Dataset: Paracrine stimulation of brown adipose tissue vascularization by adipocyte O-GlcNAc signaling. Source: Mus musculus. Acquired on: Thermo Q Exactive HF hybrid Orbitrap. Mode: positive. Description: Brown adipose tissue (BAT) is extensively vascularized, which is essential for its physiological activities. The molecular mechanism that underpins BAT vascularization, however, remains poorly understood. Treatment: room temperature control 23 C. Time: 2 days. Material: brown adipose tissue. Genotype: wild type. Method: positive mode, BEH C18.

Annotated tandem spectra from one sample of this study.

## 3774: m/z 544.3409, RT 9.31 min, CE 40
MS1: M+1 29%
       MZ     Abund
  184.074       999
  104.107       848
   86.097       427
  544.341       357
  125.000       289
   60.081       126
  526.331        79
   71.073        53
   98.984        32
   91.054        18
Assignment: lysophosphatidylcholine; LPC 20:4; C28H50NO7P; [M+H]+. Double-bond position and branching are not determined.
Peak formulas, by exact mass: 60.081 = C3H10N+; 86.097 = C5H12N+; 104.107 = C5H14NO+; 125.000 = C2H6O4P+; 184.074 = C5H15NO4P+; 526.331 = C28H49NO6P+ loss of H2O; 544.341 = C28H51NO7P+ (precursor)

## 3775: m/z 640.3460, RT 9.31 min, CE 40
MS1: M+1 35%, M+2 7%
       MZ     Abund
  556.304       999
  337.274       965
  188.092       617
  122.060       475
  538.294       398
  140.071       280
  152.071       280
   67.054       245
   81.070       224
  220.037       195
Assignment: C29H55NO12P+; most likely C29H54NO12P as [M+H]+. No structure assigned. (p = 0.91).
Chance of each structure for C29H54NO12P [M+H]+: CCCCCC=CCC=CCCCCCCCC(=O)OCC(O)COP(=O)(O)OCCNCC1(O)OCC(O)C(O)C1O (0.39); CCCCCC=CCC=CCCCCCCCC(=O)OC(CO)COP(=O)(O)OCCNCC1(O)OCC(O)C(O)C1O (0.27); Hexosyl LPE 18:2, CCCCCC=CCC=CCCCCCCCC(=O)OC(CO)COP(=O)(O)OCCNC1OC(CO)C(O)C(O)C1O (0.06); not listed (0.28)
Peak formulas, by exact mass: 67.054 = C5H7+; 81.070 = C6H9+; 122.060 = C7H8NO+; 140.071 = C7H10NO2+; 152.071 = C8H10NO2+; 188.092 = C8H14NO4+; 220.037 = C7H11NO5P+; 337.274 = C21H37O3+; 538.294 = C28H45NO7P+; 556.304 = C28H47NO8P+ loss of CH8O4

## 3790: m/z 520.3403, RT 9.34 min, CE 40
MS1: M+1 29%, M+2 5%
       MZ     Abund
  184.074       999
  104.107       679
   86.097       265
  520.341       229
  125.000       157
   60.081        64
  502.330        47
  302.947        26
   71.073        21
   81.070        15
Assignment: lysophosphatidylcholine; LPC 18:2; C26H50NO7P; [M+H]+. Double-bond position and branching are not determined.
Peak formulas, by exact mass: 60.081 = C3H10N+; 86.097 = C5H12N+; 104.107 = C5H14NO+; 125.000 = C2H6O4P+; 184.074 = C5H15NO4P+; 502.330 = C26H49NO6P+ loss of H2O; 520.341 = C26H51NO7P+ (precursor)

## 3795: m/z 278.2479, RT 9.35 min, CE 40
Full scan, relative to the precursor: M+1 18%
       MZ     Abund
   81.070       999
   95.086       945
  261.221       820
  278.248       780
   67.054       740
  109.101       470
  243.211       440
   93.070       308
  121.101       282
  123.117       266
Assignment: Ion formula C18H32NO+; adduct and structure open. Possibly formed in the source. (p = 0.98).
Peak formulas, by exact mass: 67.054 = C5H7+; 81.070 = C6H9+; 93.070 = C7H9+; 95.086 = C7H11+; 109.101 = C8H13+; 121.101 = C9H13+; 123.117 = C9H15+; 243.211 = C18H27+ loss of H2O + NH3; 261.221 = C18H29O+ loss of NH3; 278.248 = C18H32NO+ (precursor)

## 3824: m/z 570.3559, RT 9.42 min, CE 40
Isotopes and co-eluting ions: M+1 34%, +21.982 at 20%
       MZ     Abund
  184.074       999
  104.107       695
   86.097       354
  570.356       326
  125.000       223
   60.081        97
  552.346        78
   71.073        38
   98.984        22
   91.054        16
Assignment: [M+H]+ of LPC 22:5, C30H52NO7P (rule-based lipid annotation).
Peak formulas, by exact mass: 60.081 = C3H10N+; 86.097 = C5H12N+; 104.107 = C5H14NO+; 125.000 = C2H6O4P+; 184.074 = C5H15NO4P+; 552.346 = C30H51NO6P+ loss of H2O; 570.356 = C30H53NO7P+ (precursor)

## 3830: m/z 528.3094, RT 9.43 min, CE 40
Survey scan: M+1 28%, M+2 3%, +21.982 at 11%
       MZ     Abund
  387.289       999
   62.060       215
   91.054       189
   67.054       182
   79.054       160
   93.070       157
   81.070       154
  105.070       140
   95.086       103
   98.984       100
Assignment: lysophosphatidylethanolamine; LPE 22:5; C27H46NO7P; [M+H]+. Double-bond position and branching are not determined.
Peak formulas, by exact mass: 62.060 = C2H8NO+; 67.054 = C5H7+; 79.054 = C6H7+; 81.070 = C6H9+; 91.054 = C7H7+; 93.070 = C7H9+; 95.086 = C7H11+; 98.984 = H4O4P+; 105.070 = C8H9+; 387.289 = C25H39O3+

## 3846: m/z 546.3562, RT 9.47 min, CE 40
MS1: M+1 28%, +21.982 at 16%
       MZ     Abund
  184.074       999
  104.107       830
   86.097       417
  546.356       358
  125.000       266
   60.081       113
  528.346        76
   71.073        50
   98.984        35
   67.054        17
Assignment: LPC 20:3, C28H52NO7P, [M+H]+; lysophosphatidylcholine by its class-specific fragments. Double-bond position and branching are not determined.
Peak formulas, by exact mass: 60.081 = C3H10N+; 86.097 = C5H12N+; 104.107 = C5H14NO+; 125.000 = C2H6O4P+; 184.074 = C5H15NO4P+; 528.346 = C28H51NO6P+ loss of H2O; 546.356 = C28H53NO7P+ (precursor)

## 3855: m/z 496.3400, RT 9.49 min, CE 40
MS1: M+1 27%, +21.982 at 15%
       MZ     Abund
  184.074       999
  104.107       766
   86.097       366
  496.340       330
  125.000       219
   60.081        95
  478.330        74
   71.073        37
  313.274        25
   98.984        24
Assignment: LPC 16:0, C24H50NO7P, [M+H]+; lysophosphatidylcholine by its class-specific fragments. The spectrum gives chain length, not branching or attachment site.
Peak formulas, by exact mass: 60.081 = C3H10N+; 86.097 = C5H12N+; 104.107 = C5H14NO+; 125.000 = C2H6O4P+; 184.074 = C5H15NO4P+; 478.330 = C24H49NO6P+ loss of H2O; 496.340 = C24H51NO7P+ (precursor)

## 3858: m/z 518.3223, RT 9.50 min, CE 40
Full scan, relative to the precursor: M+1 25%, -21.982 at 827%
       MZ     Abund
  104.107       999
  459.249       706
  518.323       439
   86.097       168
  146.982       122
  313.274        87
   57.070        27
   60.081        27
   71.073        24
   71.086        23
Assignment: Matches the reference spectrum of LPC 16:0: C24H50NO7P, ion [M+Na]+. The spectrum gives chain length, not branching or attachment site.
Peak formulas, by exact mass: 86.097 = C5H12N+; 104.107 = C5H14NO+; 146.982 = C2H5NaO4P+; 313.274 = C19H37O3+; 459.249 = C21H41NaO7P+ loss of C3H9N; 518.323 = C24H50NNaO7P+ (precursor)

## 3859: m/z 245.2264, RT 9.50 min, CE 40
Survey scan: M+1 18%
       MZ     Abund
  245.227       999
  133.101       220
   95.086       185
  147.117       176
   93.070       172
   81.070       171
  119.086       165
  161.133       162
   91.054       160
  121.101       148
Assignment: Ion formula C18H29+; adduct and structure open. (p = 1.00).
Peak formulas, by exact mass: 81.070 = C6H9+; 91.054 = C7H7+; 93.070 = C7H9+; 95.086 = C7H11+; 119.086 = C9H11+; 121.101 = C9H13+; 133.101 = C10H13+; 147.117 = C11H15+ loss of C7H14; 161.133 = C12H17+ loss of C6H12; 245.227 = C18H29+ (precursor)

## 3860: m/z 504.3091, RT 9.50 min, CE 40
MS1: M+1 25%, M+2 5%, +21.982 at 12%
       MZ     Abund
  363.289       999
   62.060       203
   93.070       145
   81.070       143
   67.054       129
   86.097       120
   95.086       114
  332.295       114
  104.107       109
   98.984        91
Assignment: Ion formula C25H47NO7P+; adduct and structure open. Likely class: Glycerophospholipids. (p = 1.00).
Peak formulas, by exact mass: 62.060 = C2H8NO+; 67.054 = C5H7+; 81.070 = C6H9+; 86.097 = C5H12N+; 93.070 = C7H9+; 95.086 = C7H11+; 98.984 = H4O4P+; 104.107 = C5H14NO+; 332.295 = C22H38NO+; 363.289 = C23H39O3+

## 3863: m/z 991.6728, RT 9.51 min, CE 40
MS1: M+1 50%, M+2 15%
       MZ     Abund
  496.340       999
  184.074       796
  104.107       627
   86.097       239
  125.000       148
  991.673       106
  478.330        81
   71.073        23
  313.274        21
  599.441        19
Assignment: Ion formula C48H101N2O14P2+; adduct and structure open. (p = 0.98).
Peak formulas, by exact mass: 86.097 = C5H12N+; 104.107 = C5H14NO+; 125.000 = C2H6O4P+; 184.074 = C5H15NO4P+; 478.330 = C24H49NO6P+; 496.340 = C24H51NO7P+; 991.673 = C48H101N2O14P2+ (precursor)

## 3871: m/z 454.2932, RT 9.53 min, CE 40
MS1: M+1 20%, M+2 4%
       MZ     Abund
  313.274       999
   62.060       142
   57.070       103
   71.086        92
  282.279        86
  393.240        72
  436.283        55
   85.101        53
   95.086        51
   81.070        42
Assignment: Fragments are those of a lysophosphatidylethanolamine. Mass fits LPE 16:0, C21H44NO7P, as [M+H]+.
Peak formulas, by exact mass: 57.070 = C4H9+; 62.060 = C2H8NO+; 71.086 = C5H11+; 81.070 = C6H9+; 85.101 = C6H13+; 95.086 = C7H11+; 282.279 = C18H36NO+; 313.274 = C19H37O3+; 393.240 = C19H38O6P+ loss of C2H7NO; 436.283 = C21H43NO6P+ loss of H2O

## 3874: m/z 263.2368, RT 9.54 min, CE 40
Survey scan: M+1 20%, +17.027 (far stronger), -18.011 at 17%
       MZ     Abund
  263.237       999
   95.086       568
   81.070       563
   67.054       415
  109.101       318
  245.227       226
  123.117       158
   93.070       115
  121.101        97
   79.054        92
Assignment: Ion formula C18H31O+; adduct and structure open. (p = 1.00).
Peak formulas, by exact mass: 67.054 = C5H7+; 79.054 = C6H7+; 81.070 = C6H9+; 93.070 = C7H9+; 95.086 = C7H11+; 109.101 = C8H13+; 121.101 = C9H13+; 123.117 = C9H15+; 245.227 = C18H29+ loss of H2O; 263.237 = C18H31O+ (precursor)

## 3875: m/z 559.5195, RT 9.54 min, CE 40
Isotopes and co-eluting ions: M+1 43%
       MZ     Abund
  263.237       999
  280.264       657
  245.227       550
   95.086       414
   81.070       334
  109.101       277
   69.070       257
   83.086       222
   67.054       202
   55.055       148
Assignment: Ion formula C36H67N2O2+; adduct and structure open. (p = 0.97).
Peak formulas, by exact mass: 55.055 = C4H7+; 67.054 = C5H7+; 69.070 = C5H9+; 81.070 = C6H9+; 83.086 = C6H11+; 95.086 = C7H11+; 109.101 = C8H13+; 245.227 = C18H29+; 263.237 = C18H31O+; 280.264 = C18H34NO+

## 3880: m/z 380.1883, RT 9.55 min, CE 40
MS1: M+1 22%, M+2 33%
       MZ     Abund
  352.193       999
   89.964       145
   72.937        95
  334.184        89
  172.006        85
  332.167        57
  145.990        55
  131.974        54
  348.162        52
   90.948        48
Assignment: Unknown.

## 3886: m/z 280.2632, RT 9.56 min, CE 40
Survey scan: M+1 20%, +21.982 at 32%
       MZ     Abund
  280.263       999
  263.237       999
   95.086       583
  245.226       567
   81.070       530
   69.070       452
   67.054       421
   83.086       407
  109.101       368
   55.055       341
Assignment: Ion formula C18H34NO+; adduct and structure open. (p = 1.00).
Peak formulas, by exact mass: 55.055 = C4H7+; 67.054 = C5H7+; 69.070 = C5H9+; 81.070 = C6H9+; 83.086 = C6H11+; 95.086 = C7H11+; 109.101 = C8H13+; 245.226 = C18H29+ loss of H2O + NH3; 263.237 = C18H31O+ loss of NH3; 280.263 = C18H34NO+ (precursor)

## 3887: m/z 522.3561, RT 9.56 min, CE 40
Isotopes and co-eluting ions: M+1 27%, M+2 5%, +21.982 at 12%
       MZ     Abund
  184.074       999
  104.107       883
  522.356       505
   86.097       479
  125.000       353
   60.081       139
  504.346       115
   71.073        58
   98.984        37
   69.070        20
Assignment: lysophosphatidylcholine; LPC 18:1; C26H52NO7P; [M+H]+. The chain is known only by its carbons and double bonds.
Peak formulas, by exact mass: 60.081 = C3H10N+; 86.097 = C5H12N+; 104.107 = C5H14NO+; 125.000 = C2H6O4P+; 184.074 = C5H15NO4P+; 504.346 = C26H51NO6P+ loss of H2O; 522.356 = C26H53NO7P+ (precursor)

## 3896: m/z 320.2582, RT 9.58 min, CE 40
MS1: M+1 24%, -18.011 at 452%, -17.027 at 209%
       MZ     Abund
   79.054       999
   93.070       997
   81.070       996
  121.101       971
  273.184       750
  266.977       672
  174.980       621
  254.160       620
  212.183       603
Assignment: Ion formula C20H34NO2+; adduct and structure open. (p = 0.93).
Peak formulas, by exact mass: 79.054 = C6H7+; 81.070 = C6H9+; 93.070 = C7H9+; 121.101 = C9H13+

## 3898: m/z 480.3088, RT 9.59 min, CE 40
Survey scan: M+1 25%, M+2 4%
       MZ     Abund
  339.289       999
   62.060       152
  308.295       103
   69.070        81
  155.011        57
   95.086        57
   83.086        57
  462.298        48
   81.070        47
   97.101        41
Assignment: [M+H]+ of LPE 18:1, C23H46NO7P (rule-based lipid annotation). The chain is known only by its carbons and double bonds.
Peak formulas, by exact mass: 62.060 = C2H8NO+; 69.070 = C5H9+; 81.070 = C6H9+; 83.086 = C6H11+; 95.086 = C7H11+; 97.101 = C7H13+; 155.011 = C3H8O5P+; 308.295 = C20H38NO+; 339.289 = C21H39O3+; 462.298 = C23H45NO6P+ loss of H2O

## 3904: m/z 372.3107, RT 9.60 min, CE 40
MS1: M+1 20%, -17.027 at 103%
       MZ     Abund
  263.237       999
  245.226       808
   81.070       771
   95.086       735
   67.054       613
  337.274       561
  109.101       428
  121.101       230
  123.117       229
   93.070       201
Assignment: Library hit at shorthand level: MG 18:2 | C21H38O4 | [M+NH4]+.
Peak formulas, by exact mass: 81.070 = C6H9+; 93.070 = C7H9+; 95.086 = C7H11+; 109.101 = C8H13+; 121.101 = C9H13+; 123.117 = C9H15+; 245.226 = C18H29+; 263.237 = C18H31O+; 337.274 = C21H37O3+ loss of H2O + NH3

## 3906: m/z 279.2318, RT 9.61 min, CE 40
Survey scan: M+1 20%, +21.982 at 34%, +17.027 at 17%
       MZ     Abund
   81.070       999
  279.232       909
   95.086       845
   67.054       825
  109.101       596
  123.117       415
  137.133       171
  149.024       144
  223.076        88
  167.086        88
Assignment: Ion formula C18H31O2+; adduct and structure open. Likely class: Fatty Acyls. (p = 1.00).
Peak formulas, by exact mass: 67.054 = C5H7+; 81.070 = C6H9+; 95.086 = C7H11+; 109.101 = C8H13+; 123.117 = C9H15+; 137.133 = C10H17+; 279.232 = C18H31O2+ (precursor)

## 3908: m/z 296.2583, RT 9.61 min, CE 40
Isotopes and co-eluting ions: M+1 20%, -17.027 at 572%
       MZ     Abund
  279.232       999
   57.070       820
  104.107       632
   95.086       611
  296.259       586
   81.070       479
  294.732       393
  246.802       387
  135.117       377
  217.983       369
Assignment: Ion formula C18H34NO2+; adduct and structure open. (p = 0.97).
Peak formulas, by exact mass: 57.070 = C4H9+; 81.070 = C6H9+; 95.086 = C7H11+; 104.107 = C5H14NO+; 135.117 = C10H15+; 279.232 = C18H31O2+ loss of NH3; 296.259 = C18H34NO2+ (precursor)

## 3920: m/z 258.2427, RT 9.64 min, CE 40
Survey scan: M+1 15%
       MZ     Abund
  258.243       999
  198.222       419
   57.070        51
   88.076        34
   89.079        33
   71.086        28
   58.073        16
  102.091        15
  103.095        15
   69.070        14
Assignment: C15H32NO2+; most likely C15H31NO2 as [M+H]+. No structure assigned. (p = 0.96).
Chance of each structure for C15H31NO2 [M+H]+: 3-(dodecylamino)propanoic acid, CCCCCCCCCCCCNCCC(=O)O (0.51); not listed (0.49)
Peak formulas, by exact mass: 57.070 = C4H9+; 71.086 = C5H11+; 88.076 = C4H10NO+; 198.222 = C13H28N+ loss of C2H4O2; 258.243 = C15H32NO2+ (precursor)

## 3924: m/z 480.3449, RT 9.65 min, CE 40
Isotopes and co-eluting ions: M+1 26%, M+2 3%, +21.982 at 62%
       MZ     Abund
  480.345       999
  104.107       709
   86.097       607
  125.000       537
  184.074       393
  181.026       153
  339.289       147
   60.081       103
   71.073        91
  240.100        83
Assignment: Ion formula C24H51NO6P+; adduct and structure open. (p = 1.00).
Peak formulas, by exact mass: 60.081 = C3H10N+; 86.097 = C5H12N+; 104.107 = C5H14NO+; 125.000 = C2H6O4P+; 181.026 = C5H10O5P+; 184.074 = C5H15NO4P+; 240.100 = C8H19NO5P+; 339.289 = C21H39O3+; 480.345 = C24H51NO6P+ (precursor)

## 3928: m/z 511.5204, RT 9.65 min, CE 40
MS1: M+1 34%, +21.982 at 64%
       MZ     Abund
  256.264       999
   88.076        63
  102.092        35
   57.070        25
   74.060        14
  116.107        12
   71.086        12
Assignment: Ion formula C32H67N2O2+; adduct and structure open. (p = 1.00).
Peak formulas, by exact mass: 88.076 = C4H10NO+; 256.264 = C16H34NO+

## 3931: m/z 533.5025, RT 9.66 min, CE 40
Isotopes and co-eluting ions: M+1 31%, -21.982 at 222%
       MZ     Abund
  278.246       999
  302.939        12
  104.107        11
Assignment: Ion formula C32H66N2NaO2+; adduct and structure open. This ion alone may not settle the call. (p = 0.98).
Peak formulas, by exact mass: 278.246 = C16H33NNaO+

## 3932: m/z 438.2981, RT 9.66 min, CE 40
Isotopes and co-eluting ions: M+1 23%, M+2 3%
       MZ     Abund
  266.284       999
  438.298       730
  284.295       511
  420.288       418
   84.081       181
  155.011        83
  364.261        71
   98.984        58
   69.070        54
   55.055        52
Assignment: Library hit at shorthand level: LPE O-16:1 | C21H44NO6P | [M+H]+.
Peak formulas, by exact mass: 84.081 = C5H10N+; 98.984 = H4O4P+; 155.011 = C3H8O5P+; 266.284 = C18H36N+; 284.295 = C18H38NO+; 364.261 = C18H39NO4P+ loss of C3H6O2; 420.288 = C21H43NO5P+ loss of H2O; 438.298 = C21H45NO6P+ (precursor)

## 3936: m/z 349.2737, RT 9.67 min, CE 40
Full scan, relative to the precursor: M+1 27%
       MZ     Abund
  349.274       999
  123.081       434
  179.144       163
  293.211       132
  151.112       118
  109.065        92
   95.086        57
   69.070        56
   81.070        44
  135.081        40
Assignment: Level 3: related to FA 20:3, with +C2H2O (+42.0106 Da). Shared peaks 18, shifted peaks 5. So [M+H]+ of C22H36O3. Treat the relationship as a lead only.
Peak formulas, by exact mass: 69.070 = C5H9+; 81.070 = C6H9+; 95.086 = C7H11+; 109.065 = C7H9O+; 123.081 = C8H11O+; 135.081 = C9H11O+; 151.112 = C10H15O+; 179.144 = C12H19O+; 349.274 = C22H37O3+ (precursor)

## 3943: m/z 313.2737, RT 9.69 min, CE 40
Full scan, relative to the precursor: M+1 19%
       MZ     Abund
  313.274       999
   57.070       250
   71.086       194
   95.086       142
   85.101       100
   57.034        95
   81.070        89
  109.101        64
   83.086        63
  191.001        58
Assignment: Ion formula C19H37O3+; adduct and structure open. (p = 1.00).
Peak formulas, by exact mass: 57.034 = C3H5O+; 57.070 = C4H9+; 71.086 = C5H11+; 81.070 = C6H9+; 83.086 = C6H11+; 85.101 = C6H13+; 95.086 = C7H11+; 109.101 = C8H13+; 313.274 = C19H37O3+ (precursor)

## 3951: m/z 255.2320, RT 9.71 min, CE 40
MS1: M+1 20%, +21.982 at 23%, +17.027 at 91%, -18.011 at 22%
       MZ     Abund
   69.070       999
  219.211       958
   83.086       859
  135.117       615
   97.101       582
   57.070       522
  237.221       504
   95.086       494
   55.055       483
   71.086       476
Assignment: Ion formula C16H31O2+; adduct and structure open. (p = 1.00).
Peak formulas, by exact mass: 55.055 = C4H7+; 57.070 = C4H9+; 69.070 = C5H9+; 71.086 = C5H11+; 83.086 = C6H11+; 95.086 = C7H11+; 97.101 = C7H13+; 135.117 = C10H15+; 219.211 = C16H27+ loss of 2 H2O; 237.221 = C16H29O+ loss of H2O

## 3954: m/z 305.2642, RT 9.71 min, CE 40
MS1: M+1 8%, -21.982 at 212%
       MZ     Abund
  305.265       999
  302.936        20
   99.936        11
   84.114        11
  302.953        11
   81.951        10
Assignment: Unassigned.

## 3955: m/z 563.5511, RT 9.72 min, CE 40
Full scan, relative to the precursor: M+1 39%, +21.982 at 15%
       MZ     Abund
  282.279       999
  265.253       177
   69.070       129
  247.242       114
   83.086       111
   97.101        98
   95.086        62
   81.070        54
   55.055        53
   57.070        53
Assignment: Ion formula C36H71N2O2+; adduct and structure open. (p = 1.00).
Peak formulas, by exact mass: 55.055 = C4H7+; 57.070 = C4H9+; 69.070 = C5H9+; 81.070 = C6H9+; 83.086 = C6H11+; 95.086 = C7H11+; 97.101 = C7H13+; 247.242 = C18H31+; 265.253 = C18H33O+; 282.279 = C18H36NO+

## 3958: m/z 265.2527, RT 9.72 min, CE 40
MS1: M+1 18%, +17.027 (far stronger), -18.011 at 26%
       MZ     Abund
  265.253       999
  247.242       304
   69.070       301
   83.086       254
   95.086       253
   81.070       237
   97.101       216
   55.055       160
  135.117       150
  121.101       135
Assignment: Ion formula C18H33O+; adduct and structure open. (p = 1.00).
Peak formulas, by exact mass: 55.055 = C4H7+; 69.070 = C5H9+; 81.070 = C6H9+; 83.086 = C6H11+; 95.086 = C7H11+; 97.101 = C7H13+; 121.101 = C9H13+; 135.117 = C10H15+; 247.242 = C18H31+ loss of H2O; 265.253 = C18H33O+ (precursor)

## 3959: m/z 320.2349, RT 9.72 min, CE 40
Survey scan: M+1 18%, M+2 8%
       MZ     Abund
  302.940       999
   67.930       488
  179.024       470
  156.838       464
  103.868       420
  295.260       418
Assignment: Unknown.

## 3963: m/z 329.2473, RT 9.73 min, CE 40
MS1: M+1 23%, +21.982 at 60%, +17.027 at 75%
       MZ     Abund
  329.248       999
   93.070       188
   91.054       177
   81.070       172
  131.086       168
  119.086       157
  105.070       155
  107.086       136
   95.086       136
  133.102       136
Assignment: Ion formula C22H33O2+; adduct and structure open. Likely class: Fatty Acyls. (p = 1.00).
Peak formulas, by exact mass: 81.070 = C6H9+; 91.054 = C7H7+; 93.070 = C7H9+; 95.086 = C7H11+; 105.070 = C8H9+; 107.086 = C8H11+; 119.086 = C9H11+; 131.086 = C10H11+; 133.102 = C10H13+; 329.248 = C22H33O2+ (precursor)

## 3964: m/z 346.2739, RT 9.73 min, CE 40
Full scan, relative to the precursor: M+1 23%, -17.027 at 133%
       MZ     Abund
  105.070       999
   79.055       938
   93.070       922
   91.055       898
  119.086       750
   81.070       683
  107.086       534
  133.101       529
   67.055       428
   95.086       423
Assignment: Ion formula C22H36NO2+; adduct and structure open. (p = 1.00).
Peak formulas, by exact mass: 67.055 = C5H7+; 79.055 = C6H7+; 81.070 = C6H9+; 91.055 = C7H7+; 93.070 = C7H9+; 95.086 = C7H11+; 105.070 = C8H9+; 107.086 = C8H11+; 119.086 = C9H11+; 133.101 = C10H13+

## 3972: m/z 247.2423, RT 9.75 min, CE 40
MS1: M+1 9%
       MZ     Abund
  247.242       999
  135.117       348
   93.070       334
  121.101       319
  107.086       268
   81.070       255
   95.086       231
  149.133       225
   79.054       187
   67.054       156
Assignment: Ion formula C18H31+; adduct and structure open. (p = 1.00) Possibly an in-source product of 3958.
Peak formulas, by exact mass: 67.054 = C5H7+; 79.054 = C6H7+; 81.070 = C6H9+; 93.070 = C7H9+; 95.086 = C7H11+; 107.086 = C8H11+; 121.101 = C9H13+; 135.117 = C10H15+; 149.133 = C11H17+ loss of C7H14; 247.242 = C18H31+ (precursor)
